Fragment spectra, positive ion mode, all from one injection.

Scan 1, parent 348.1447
strong (>30%): 149.0599 [C9H9O2+] 165.0548 [C9H9O3+]
medium (5-30%): 121.0285 [C7H5O2+] 125.0962 [C8H13O+] 150.0633 166.0582 189.1122 [C9H17O4+]
weak (<5%): 97.1013 [C7H13+] 105.0336 [C7H5O+] 171.1017
Which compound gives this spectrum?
C18H22NO6+; most likely C18H18O6 as [M+NH4]+. No structure assigned. Likely class: Benzene and substituted derivatives. Observed at 3.3 min.
Possible structures for C18H18O6 [M+NH4]+ (probability): O=C(OCCOCCOC(=O)c1ccc(O)cc1)c1ccccc1 (in silico) (12%); O=C(OCCOCCOC(=O)c1ccccc1O)c1ccccc1 (in silico) (4%); O=C(OCCOCCOC(=O)c1cccc(O)c1)c1ccccc1 (in silico) (4%); other (80%)

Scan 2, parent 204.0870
strong (>30%): 84.0446 [C4H6NO+] 126.0551 [C6H8NO2+ (C2H6O3 lost)] 138.0551 [C7H8NO2+ (CH6O3 lost)]
medium (5-30%): 61.0289 [C2H5O2+] 96.0444 [C5H6NO+] 98.0602 [C5H8NO+] 127.0585 139.0585 144.0656 [C6H10NO3+ (C2H4O2 lost)] 168.0657 [C8H10NO3+ (2 H2O lost)] 186.0762 [C8H12NO4+ (H2O lost)] 204.0869 [C8H14NO5+ precursor]
weak (<5%): 85.0479 97.0285 109.0285
Annotation?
Ion formula C8H14NO5+; adduct and structure open. Likely class: Organooxygen compounds. Observed at 3.3 min.

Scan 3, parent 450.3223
strong (>30%): 76.0396 [C2H6NO2+] 339.2687 [C24H35O+] 414.3010 [C26H40NO3+ (2 H2O lost)] 415.3043
medium (5-30%): 81.0702 [C6H9+] 85.0650 [C5H9O+] 95.0856 [C7H11+] 107.0856 [C8H11+] 109.1014 [C8H13+] 121.1013 [C9H13+] 125.0962 [C8H13O+] 133.1013 [C10H13+] 135.1168 [C10H15+] 147.1170 [C11H15+] 149.0599 [C9H9O2+] 149.1328 [C11H17+] 158.0814 [C7H12NO3+] 161.1327 [C12H17+] 163.1119 [C11H15O+] 175.1483 [C13H19+] 177.1277 [C12H17O+] 189.1639 [C14H21+] 201.1639 [C15H21+] 215.1798 [C16H23+] 227.1279 [C12H19O4+] 228.1316 321.2576 [C24H33+] 340.2719
Identity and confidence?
[M+H]+ of C26H43NO5: Glycoursodeoxycholic acid, CC(CCC(=O)NCC(=O)O)C1CCC2C3C(O)CC4CC(O)CCC4(C)C3CCC12C, or an isomer much like it. Likely class: Steroids and steroid derivatives. Observed at 3.3 min.
Possible structures for C26H43NO5 [M+H]+ (probability): Glycoursodeoxycholic acid, CC(CCC(=O)NCC(=O)O)C1CCC2C3C(O)CC4CC(O)CCC4(C)C3CCC12C (40%); glycodeoxycholic acid, CC(CCC(=O)NCC(=O)O)C1CCC2C3CCC4CC(O)CCC4(C)C3CC(O)C12C (6%); Glycohyodeoxycholic acid, CC(CCC(=O)NCC(=O)O)C1CCC2C3CC(O)C4CC(O)CCC4(C)C3CCC12C (5%); other (49%)

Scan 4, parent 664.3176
strong (>30%): 95.0492 [C6H7O+] 169.1013 [C13H13+] 185.1326 [C14H17+] 227.1436 [C16H19O+] 287.1639 [C18H23O3+]
medium (5-30%): 67.0546 [C5H7+] 79.0545 [C6H7+] 83.0494 [C5H7O+] 91.0543 [C7H7+] 105.0700 [C8H9+] 107.0856 [C8H11+] 117.0700 [C9H9+] 121.0648 [C8H9O+] 129.0700 [C10H9+] 131.0856 [C10H11+] 141.0699 [C11H9+] 143.0856 [C11H11+] 145.1013 [C11H13+] 147.0806 [C10H11O+] 157.1013 [C12H13+] 167.0857 [C13H11+] 170.1047 181.1013 [C14H13+] 183.1170 [C14H15+] 209.1327 [C16H17+] 228.1468 288.1672 347.1856 [C20H27O5+]
Annotation?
C30H50NO15+; most likely C30H46O15 as [M+NH4]+. No structure assigned. Observed at 3.4 min.

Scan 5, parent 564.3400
strong (>30%): 83.0857 [C6H11+] 97.1013 [C7H13+] 125.0962 [C8H13O+] 143.0704 [C7H11O3+] 143.0856 [C11H11+] 189.1123 [C9H17O4+] 201.1275 [C14H17O+] 227.1280 [C12H19O4+] 245.1385 [C12H21O5+]
medium (5-30%): 55.0548 [C4H7+] 69.0703 [C5H9+] 81.0701 [C6H9+] 93.0700 [C7H9+] 95.0492 [C6H7O+] 107.0857 [C8H11+] 109.1013 [C8H13+] 111.0805 [C7H11O+] 126.0222 171.1017 [C9H15O3+] 175.0969 [C8H15O4+] 199.0968 [C10H15O4+] 213.1122 [C11H17O4+] 341.1964 [C18H29O6+] 359.2065 [C18H31O7+] 369.2288 [C20H33O6+] 373.2227 [C19H33O7+] 387.1966 511.2903 [C27H43O9+ (2 H2O + NH3 lost)]
Identity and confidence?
C27H50NO11+; most likely C27H46O11 as [M+NH4]+. No structure assigned. Observed at 3.4 min.

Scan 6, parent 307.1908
strong (>30%): 163.0755 [C10H11O2+] 205.1225 [C13H17O2+] 289.1796 [C18H25O3+ (H2O lost)]
medium (5-30%): 57.0704 [C4H9+] 67.0546 [C5H7+] 73.0288 [C3H5O2+] 79.0545 [C6H7+] 81.0701 [C6H9+] 85.0650 [C5H9O+] 93.0700 [C7H9+] 95.0856 [C7H11+] 97.0650 [C6H9O+] 105.0006 107.0856 [C8H11+] 109.1013 [C8H13+] 123.0805 [C8H11O+] 125.0962 [C8H13O+] 135.0805 [C9H11O+] 149.0964 [C10H13O+] 153.0910 [C9H13O2+] 163.1118 [C11H15O+] 171.1019 [C9H15O3+] 191.1067 [C12H15O2+] 206.1259 261.1848 [C17H25O2+ (CH2O2 lost)] 271.1692 [C18H23O2+ (2 H2O lost)] 290.1828 307.1889 [C18H27O4+ precursor]
What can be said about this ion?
Ion formula C18H27O4+; adduct and structure open. Observed at 3.4 min.

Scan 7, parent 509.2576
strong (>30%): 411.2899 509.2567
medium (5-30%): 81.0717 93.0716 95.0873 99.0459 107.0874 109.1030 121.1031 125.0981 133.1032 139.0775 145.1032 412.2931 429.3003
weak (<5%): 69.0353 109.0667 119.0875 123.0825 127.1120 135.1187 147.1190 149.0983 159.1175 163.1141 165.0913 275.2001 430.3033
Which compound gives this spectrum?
Not annotated. Observed at 3.4 min.

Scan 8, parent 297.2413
strong (>30%): 67.0546 [C5H7+] 81.0701 [C6H9+] 95.0856 [C7H11+] 109.1013 [C8H13+] 123.1169 [C9H15+] 279.2326 [C18H31O2+ (H2O lost)]
medium (5-30%): 55.0548 [C4H7+] 57.0704 [C4H9+] 69.0703 [C5H9+] 71.0859 [C5H11+] 79.0545 [C6H7+] 83.0857 [C6H11+] 85.0650 [C5H9O+] 87.0442 [C4H7O2+] 93.0700 [C7H9+] 97.1013 [C7H13+] 99.0805 [C6H11O+] 107.0856 [C8H11+] 121.1013 [C9H13+] 125.0962 [C8H13O+] 135.1169 [C10H15+] 137.1325 [C10H17+] 139.1118 [C9H15O+] 147.1169 [C11H15+] 149.1327 [C11H17+] 261.2222 [C18H29O+ (2 H2O lost)] 279.1969 280.2358
What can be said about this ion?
Ion formula C18H33O3+; adduct and structure open. Observed at 3.4 min.

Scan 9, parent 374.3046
strong (>30%): 81.0701 [C6H9+] 95.0856 [C7H11+] 100.0758 [C5H10NO+] 293.2104 339.2688 [C24H35O+ (H2O + NH3 lost)] 356.2953 [C24H38NO+ (H2O lost)]
medium (5-30%): 71.0859 93.0701 [C7H9+] 99.0806 107.0857 [C8H11+] 109.1014 [C8H13+] 119.0856 [C9H11+] 121.1013 [C9H13+] 123.0806 125.0963 133.1013 [C10H13+] 135.1169 [C10H15+] 147.1170 [C11H15+] 149.0598 149.1326 [C11H17+] 159.1170 [C12H15+] 161.1329 [C12H17+] 163.1118 [C11H15O+] 175.1482 [C13H19+] 177.1278 [C12H17O+] 201.1642 [C15H21+] 321.2578 [C24H33+ (2 H2O + NH3 lost)] 357.2991
What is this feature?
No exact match. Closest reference: ChenoDeoxyCholic acid, CC(CCC(=O)O)C1CCC2C3C(O)CC4CC(O)CCC4(C)C3CCC12C ([M+H-H2O]+ 375.2894), shifted by -0.9840 (+HN -O). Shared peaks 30, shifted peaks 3. Ion formula C24H40NO2+. Treat the relationship as a lead only. Observed at 3.4 min.

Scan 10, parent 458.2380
strong (>30%): 149.0599 [C9H9O2+] 163.0755 [C10H11O2+]
medium (5-30%): 59.0497 [C3H7O+] 89.0599 [C4H9O2+] 105.0336 [C7H5O+] 115.0391 [C5H7O3+] 117.0911 [C6H13O2+] 150.0633 159.0654 [C7H11O4+] 173.0811 [C8H13O4+] 193.0861 [C11H13O3+]
weak (<5%): 127.0755 155.0705 164.0789 165.0912 231.1226 261.1331 307.1170 365.1599
Which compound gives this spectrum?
C22H36NO9+; most likely C22H32O9 as [M+NH4]+. No structure assigned. Observed at 3.4 min.

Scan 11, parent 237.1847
strong (>30%): 71.0495 [C4H7O+] 127.1119 [C8H15O+] 133.1013 [C10H13+] 151.1120 [C10H15O+ (C5H10O lost)]
medium (5-30%): 69.0339 [C4H5O+] 81.0701 [C6H9+] 93.0700 [C7H9+] 95.0857 [C7H11+] 99.0805 [C6H11O+] 105.0700 [C8H9+] 107.0856 [C8H11+] 109.0649 [C7H9O+] 109.1013 [C8H13+] 119.0857 [C9H11+] 121.1012 [C9H13+] 123.1169 [C9H15+] 125.0963 [C8H13O+] 128.1151 139.1118 [C9H15O+ (C6H10O lost)] 143.1068 [C8H15O2+ (C7H10 lost)] 145.1013 147.1171 [C11H15+ (C4H10O2 lost)] 152.1153 155.1068 [C9H15O2+ (C6H10 lost)] 159.1169 [C12H15+ (C3H10O2 lost)] 201.1640 [C15H21+ (2 H2O lost)] 219.1747 [C15H23O+ (H2O lost)] 237.1851 [C15H25O2+ precursor]
Identity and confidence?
Ion formula C15H25O2+; adduct and structure open. Observed at 3.4 min.

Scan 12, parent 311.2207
strong (>30%): 67.0554 81.0701 [C6H9+] 93.0700 [C7H9+] 95.0856 [C7H11+] 97.1013 [C7H13+] 107.0857 [C8H11+] 109.1013 [C8H13+] 121.1013 [C9H13+] 125.0963 [C8H13O+] 163.1120 [C11H15O+] 275.2003 [C18H27O2+ (2 H2O lost)] 293.2106 [C18H29O3+ (H2O lost)]
medium (5-30%): 55.0555 57.0711 71.0867 79.0545 [C6H7+] 83.0857 [C6H11+] 85.0650 [C5H9O+] 95.0492 [C6H7O+] 99.0442 [C5H7O2+] 99.0805 [C6H11O+] 119.0857 [C9H11+] 133.1013 [C10H13+] 149.0963 [C10H13O+] 189.1123 [C9H17O4+] 269.1359 276.2037 294.2138
Best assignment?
Ion formula C18H31O4+; adduct and structure open. Likely class: Fatty Acyls. Observed at 3.5 min.

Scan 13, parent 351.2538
strong (>30%): 67.0546 [C5H7+] 69.0703 [C5H9+] 71.0859 [C5H11+] 79.0544 [C6H7+] 81.0701 [C6H9+] 83.0858 [C6H11+] 91.0543 [C7H7+] 93.0700 [C7H9+] 95.0856 [C7H11+] 99.0805 [C6H11O+] 105.0700 [C8H9+] 107.0857 [C8H11+] 109.1013 [C8H13+] 119.0856 [C9H11+] 121.1013 [C9H13+] 133.1013 [C10H13+] 135.1169 [C10H15+] 147.1170 [C11H15+] 161.1325 [C12H17+] 277.2157 [C18H29O2+ (C3H6O2 lost)] 351.2542 [C21H35O4+ precursor]
medium (5-30%): 55.0548 [C4H7+] 97.1013 [C7H13+] 125.0962 [C8H13O+] 149.1325 [C11H17+] 151.1120 [C10H15O+] 223.0945 259.2056 [C18H27O+ (C3H8O3 lost)]
Annotation?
Ion formula C21H35O4+; adduct and structure open. Observed at 3.5 min.

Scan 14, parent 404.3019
strong (>30%): 67.0546 [C5H7+] 109.1013 [C8H13+] 229.1437 [C12H21O4+]
medium (5-30%): 57.0340 [C3H5O+] 69.0702 [C5H9+] 71.0859 [C5H11+] 79.0545 [C6H7+] 81.0701 [C6H9+] 83.0857 [C6H11+] 93.0700 [C7H9+] 95.0856 [C7H11+] 97.1012 [C7H13+] 99.0805 [C6H11O+] 107.0856 [C8H11+] 119.0856 [C9H11+] 121.1012 [C9H13+] 125.0962 [C8H13O+] 133.1012 [C10H13+] 135.1169 [C10H15+] 149.0599 [C9H9O2+] 149.1327 [C11H17+] 155.1068 [C9H15O2+] 173.1175 [C9H17O3+] 227.1280 230.1470 269.1746 277.2159 [C18H29O2+] 351.2534 [C21H35O4+ (2 H2O + NH3 lost)]
Which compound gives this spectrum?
C21H42NO6+; most likely C21H38O6 as [M+NH4]+. No structure assigned. Observed at 3.5 min.

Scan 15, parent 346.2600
strong (>30%): 265.2161 [C17H29O2+ (CH7NO3 lost)] 293.2109 [C18H29O3+ (2 H2O + NH3 lost)] 311.2213 [C18H31O4+ (H2O + NH3 lost)]
medium (5-30%): 67.0546 [C5H7+] 71.0859 [C5H11+] 81.0701 [C6H9+] 83.0857 [C6H11+] 93.0700 [C7H9+] 95.0856 [C7H11+] 97.1013 [C7H13+] 99.0805 [C6H11O+] 107.0856 [C8H11+] 109.1013 [C8H13+] 121.1013 [C9H13+] 123.1169 [C9H15+] 125.0962 [C8H13O+] 139.1118 [C9H15O+] 149.0599 [C9H9O2+] 155.1068 [C9H15O2+] 165.0912 [C10H13O2+] 183.1018 [C10H15O3+] 189.1121 [C9H17O4+] 229.1958 [C17H25+] 247.2057 [C17H27O+ (CH9NO4 lost)] 266.2197 275.2005 [C18H27O2+ (H9NO3 lost)] 294.2141 312.2247
Identity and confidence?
C18H36NO5+; most likely C18H32O5 as [M+NH4]+. No structure assigned. Observed at 3.5 min.

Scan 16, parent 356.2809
strong (>30%): 85.0286 [C4H5O2+] 163.0755 [C10H11O2+] 356.2809 [C20H38NO4+ precursor]
medium (5-30%): 55.0548 [C4H7+] 60.0813 [C3H10N+] 69.0703 [C5H9+] 71.0859 [C5H11+] 81.0701 [C6H9+] 83.0858 [C6H11+] 93.0700 [C7H9+] 95.0856 [C7H11+] 97.1013 [C7H13+] 99.0441 [C5H7O2+] 99.0805 [C6H11O+] 105.0336 [C7H5O+] 107.0857 [C8H11+] 109.1013 [C8H13+] 111.0806 [C7H11O+] 119.0857 [C9H11+] 121.1012 [C9H13+] 123.0804 [C8H11O+] 125.0962 [C8H13O+] 137.0961 [C9H13O+] 149.0599 [C9H9O2+] 151.1120 [C10H15O+] 164.0789 281.2109 [C17H29O3+ (C3H9NO lost)] 297.2062 [C17H29O4+ (C3H9N lost)]
What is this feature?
Lipid: CAR 13:1 (C20H37NO4, [M+H]+). Double-bond position and branching are not determined. Observed at 3.5 min.

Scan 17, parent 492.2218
strong (>30%): 149.0599 [C9H9O2+]
medium (5-30%): 59.0497 [C3H7O+] 89.0599 [C4H9O2+] 105.0336 [C7H5O+] 117.0911 [C6H13O2+] 149.0236 [C8H5O3+] 150.0632 163.0755 [C10H11O2+] 193.0860 [C11H13O3+]
weak (<5%): 164.0789 194.0893
Best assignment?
C25H34NO9+; most likely C25H30O9 as [M+NH4]+. No structure assigned. Observed at 3.6 min.

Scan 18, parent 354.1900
strong (>30%): 157.0862 [C8H13O3+] 163.0756 [C10H11O2+]
medium (5-30%): 99.0442 [C5H7O2+] 105.0336 [C7H5O+] 164.0790
weak (<5%): 71.0495 81.0701 93.0700 95.0856 107.0856 127.0755 149.0600 158.0896
What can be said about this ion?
C18H28NO6+; most likely C18H24O6 as [M+NH4]+. No structure assigned. Likely class: Benzene and substituted derivatives. Observed at 3.6 min.

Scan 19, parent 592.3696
strong (>30%): 97.1013 [C7H13+] 125.0963 [C8H13O+] 189.1123 [C9H17O4+] 227.1282 [C12H19O4+] 245.1385 [C12H21O5+] 369.2278 [C20H33O6+] 387.2383 [C20H35O7+]
medium (5-30%): 55.0548 [C4H7+] 67.0546 [C5H7+] 79.0545 [C6H7+] 81.0702 [C6H9+] 83.0858 [C6H11+] 93.0700 [C7H9+] 107.0857 [C8H11+] 126.0996 135.0806 [C9H11O+] 143.1068 [C8H15O2+] 153.0912 [C9H13O2+] 171.1017 [C9H15O3+] 190.1157 228.1315 370.2311 388.2416 397.2224 415.2333 [C21H35O8+] 416.2361 539.3216 [C29H47O9+ (2 H2O + NH3 lost)] 557.3326 [C29H49O10+ (H2O + NH3 lost)]
What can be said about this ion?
C29H54NO11+; most likely C29H50O11 as [M+NH4]+. No structure assigned. Observed at 3.6 min.

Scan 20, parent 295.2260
strong (>30%): 55.0548 [C4H7+] 57.0704 [C4H9+] 67.0546 [C5H7+] 69.0703 [C5H9+] 71.0859 [C5H11+] 79.0545 [C6H7+] 81.0701 [C6H9+] 83.0857 [C6H11+] 93.0700 [C7H9+] 95.0856 [C7H11+] 97.1013 [C7H13+] 99.0805 [C6H11O+] 107.0857 [C8H11+] 109.1013 [C8H13+] 119.0857 [C9H11+] 121.1013 [C9H13+] 125.0962 [C8H13O+] 133.1013 [C10H13+] 135.1169 [C10H15+] 151.1120 [C10H15O+] 277.2160 [C18H29O2+ (H2O lost)]
medium (5-30%): 105.0700 [C8H9+] 137.0962 [C9H13O+] 147.1169 [C11H15+] 149.1327 [C11H17+] 153.0912 [C9H13O2+] 163.1119 [C11H15O+] 295.2264 [C18H31O3+ precursor]
What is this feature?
Ion formula C18H31O3+; adduct and structure open. Observed at 3.6 min.

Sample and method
Source: Homo sapiens
Instrument: Q Exactive
Time: day 1
Extract: ethanol-water (9:1)
Method: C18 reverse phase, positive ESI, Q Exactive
Material: feces
